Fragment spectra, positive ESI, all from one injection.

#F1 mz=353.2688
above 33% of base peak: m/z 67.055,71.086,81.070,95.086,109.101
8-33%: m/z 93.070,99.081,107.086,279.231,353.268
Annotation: Peaks explained: 95.086 C7H11+, 81.070 C6H9+. Level 3: related to FA 18:3;O, with +C3H6O (+58.0419 Da). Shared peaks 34, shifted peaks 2. Ion C21H37O4+, neutral C21H36O4. The formula is firmer than the structure. RT = 4.1 min

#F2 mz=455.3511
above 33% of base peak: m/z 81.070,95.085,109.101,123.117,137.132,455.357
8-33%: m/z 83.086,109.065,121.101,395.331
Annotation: Peaks explained: 137.132 C10H17+, 123.117 C9H15+, 109.101 C8H13+, 109.065 C7H9O+, 95.085 C7H11+, 81.070 C6H9+. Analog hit: Betulinic Acid | C=C(C)C1CCC2(C(=O)O)CCC3(C)C(CCC4C5(C)CCC(O)C(C)(C)C5CCC43C)C12 | [M+H-H2O]+ | delta +15.9949 | +O. 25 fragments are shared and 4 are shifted. That gives C30H47O3+. The link is tentative. RT = 5.4 min

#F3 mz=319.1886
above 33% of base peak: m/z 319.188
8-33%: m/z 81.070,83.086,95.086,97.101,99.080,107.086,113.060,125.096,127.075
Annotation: Likely formula C17H28O4 ([M+Na]+, ion C17H28NaO4+). Confidence 0.90. RT = 3.5 min

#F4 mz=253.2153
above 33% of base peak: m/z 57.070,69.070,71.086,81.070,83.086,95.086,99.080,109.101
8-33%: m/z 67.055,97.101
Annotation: Composition C16H29O2+; not identified further. Confidence 1.00. RT = 4.1 min

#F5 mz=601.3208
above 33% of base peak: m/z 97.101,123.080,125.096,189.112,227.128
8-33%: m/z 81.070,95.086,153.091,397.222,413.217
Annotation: Main product ions: 413.217 C21H33O8+, 227.128 C12H19O4+, 189.112 C9H17O4+, 97.101 C7H13+. Likely formula C30H48O12 ([M+H]+, ion C30H49O12+). Confidence 0.92. RT = 3.5 min

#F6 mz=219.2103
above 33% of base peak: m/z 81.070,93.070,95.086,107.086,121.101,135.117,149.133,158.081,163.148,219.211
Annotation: Composition C16H27+; not identified further. Confidence 1.00. RT = 4.0 min

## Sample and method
Sample origin: Homo sapiens
Instrument: Q Exactive
Material: oral cavity swab
Time: day 2
Method: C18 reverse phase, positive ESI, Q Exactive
Extract: ethanol-water (9:1)
Tags: SEED, untargeted metabolomics, fecal
